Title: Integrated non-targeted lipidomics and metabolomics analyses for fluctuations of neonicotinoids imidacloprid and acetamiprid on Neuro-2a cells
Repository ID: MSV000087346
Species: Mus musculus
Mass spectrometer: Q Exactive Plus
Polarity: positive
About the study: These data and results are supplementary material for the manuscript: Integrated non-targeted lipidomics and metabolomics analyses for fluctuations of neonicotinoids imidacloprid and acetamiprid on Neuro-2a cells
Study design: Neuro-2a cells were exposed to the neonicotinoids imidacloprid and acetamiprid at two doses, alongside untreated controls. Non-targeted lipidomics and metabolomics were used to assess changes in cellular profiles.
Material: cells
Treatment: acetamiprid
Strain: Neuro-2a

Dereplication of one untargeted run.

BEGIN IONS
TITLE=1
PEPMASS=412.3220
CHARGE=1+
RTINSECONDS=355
105.0705 57 C8H9+
122.0969 100 C8H12N+
123.1003 6
291.2325 13 C19H31O2+
314.2485 6 C21H32NO+
371.1635 7
412.3223 5 C27H42NO2+ precursor
END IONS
Ion formula C27H42NO2+; adduct and structure open.

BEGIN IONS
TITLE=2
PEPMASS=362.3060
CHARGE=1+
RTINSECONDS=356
72.0816 100 C4H10N+
264.2327 25 C17H30NO+
291.2324 7 C19H31O2+
362.3059 23 C23H40NO2+ precursor
END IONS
Ion formula C23H40NO2+; adduct and structure open. Class: Pyrrolidines.

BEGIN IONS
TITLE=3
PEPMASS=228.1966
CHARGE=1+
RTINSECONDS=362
69.0708 21 C5H9+
81.0707 40 C6H9+
83.0863 52 C6H11+
90.9774 26
95.0862 100 C7H11+
97.1018 37 C7H13+
109.1017 75 C8H13+
119.0860 19 C9H11+
133.1016 22 C10H13+
175.1487 56 C13H19+
END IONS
Ion formula C13H26NO2+; adduct and structure open. Class: Fatty Acyls.

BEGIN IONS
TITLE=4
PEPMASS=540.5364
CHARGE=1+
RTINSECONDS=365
256.2641 82 C16H34NO+
257.2672 9
283.2638 82 C18H35O2+
284.2675 8
284.2953 100 C18H38NO+
285.2987 12
302.3072 5 C18H40NO2+
311.2950 57 C20H39O2+
312.2976 8
540.5366 64 C34H70NO3+ precursor
END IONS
Ion formula C34H70NO3+; adduct and structure open.

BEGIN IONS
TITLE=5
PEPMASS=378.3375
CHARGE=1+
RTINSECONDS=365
71.0864 10 C5H11+
88.1128 100 C5H14N+
99.0811 5 C6H11O+
280.2642 11 C18H34NO+
291.2325 13 C19H31O2+
378.3379 5 C24H44NO2+ precursor
END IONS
C24H44NO2+; most likely C24H43NO2 as [M+H]+. No structure assigned. Class: Fatty Acyls.

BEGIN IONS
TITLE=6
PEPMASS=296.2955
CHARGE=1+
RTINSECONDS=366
57.0709 10 C4H9+
69.0708 11 C5H9+
81.0707 11 C6H9+
83.0864 15 C6H11+
95.0863 15 C7H11+
97.1019 17 C7H13+
109.1018 12 C8H13+
133.0653 16
256.2642 10
296.2960 100 C19H38NO+ precursor
END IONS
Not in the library, but it fragments like FA 22:1 amide offset by -42.0470 = -C3H6. Formula C19H37NO, [M+H]+. Suggests C3H6 fewer (shorter chain). Treat the relationship as a lead only.

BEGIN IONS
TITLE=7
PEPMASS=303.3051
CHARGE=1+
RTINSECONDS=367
81.0707 48 C6H9+
95.0863 62 C7H11+
107.0861 37 C8H11+
109.1018 43 C8H13+
121.1017 82 C9H13+
135.1173 100 C10H15+
149.1329 62 C11H17+
163.1486 31 C12H19+
226.8941 47
303.3058 92 C22H39+ precursor
END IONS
Ion formula C22H39+; adduct and structure open.
Candidates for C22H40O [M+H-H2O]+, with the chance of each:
- 0.05 2-ethyl-3-[(2Z,5Z)-octadeca-2,5-dienyl]oxirane, CCCCCCCCCCCCC=CCC=CCC1OC1CC
- 0.03 CCC=CCC=CCC=CC(O)CCCCCCCCCCC (in silico)
- 0.03 2-dodecyl-3-[(2Z,5Z)-octa-2,5-dienyl]oxirane, CCC=CCC=CCC1OC1CCCCCCCCCCCC
- 0.89 something else

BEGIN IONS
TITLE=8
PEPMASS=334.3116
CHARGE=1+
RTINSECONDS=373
70.0660 13 C4H8N+
72.0817 100 C4H10N+
95.0862 9 C7H11+
98.0607 55 C5H8NO+
109.1017 7 C8H13+
140.1074 13 C8H14NO+
154.1231 12 C9H16NO+
168.1388 10 C10H18NO+
182.1544 9 C11H20NO+
334.3111 80 C22H40NO+ precursor
END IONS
Ion formula C22H40NO+; adduct and structure open. Class: Pyrrolidines.

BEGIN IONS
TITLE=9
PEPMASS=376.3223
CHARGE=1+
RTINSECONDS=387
86.0972 100 C5H12N+
87.1003 4
278.2485 14 C18H32NO+
291.2325 6 C19H31O2+
376.3218 16 C24H42NO2+ precursor
END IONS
Ion formula C24H42NO2+; adduct and structure open.

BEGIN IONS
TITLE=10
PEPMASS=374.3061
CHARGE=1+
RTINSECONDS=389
84.0815 22 C5H10N+
86.0972 61 C5H12N+
91.0547 10 C7H7+
165.1278 18 C11H17O+
177.1278 100 C12H17O+
178.1313 10
198.1282 52 C14H16N+
222.1858 6 C14H24NO+
276.2326 9 C18H30NO+
374.3049 8 C24H40NO2+ precursor
END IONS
Ion formula C24H40NO2+; adduct and structure open.

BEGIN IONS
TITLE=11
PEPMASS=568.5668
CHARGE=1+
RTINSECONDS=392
89.0604 5
283.2638 60 C18H35O2+
284.2678 6
284.2953 100 C18H38NO+
285.2987 15
311.2950 67 C20H39O2+
312.2982 6
312.3272 70 C20H42NO+
313.3301 10
568.5676 62 C36H74NO3+ precursor
END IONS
Ion formula C36H74NO3+; adduct and structure open.

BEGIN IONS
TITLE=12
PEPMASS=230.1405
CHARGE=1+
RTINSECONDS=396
110.0718 13 C5H8N3+
130.1230 13
148.0870 21 C8H10N3+
149.0824 16 C7H9N4+
161.0822 11 C8H9N4+
187.0984 17 C10H11N4+
188.0935 24 C9H10N5+
189.1148 18 C10H13N4+
190.1088 13 C9H12N5+
230.1405 100 C12H16N5+ precursor
END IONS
Ion formula probably C12H16N5+.
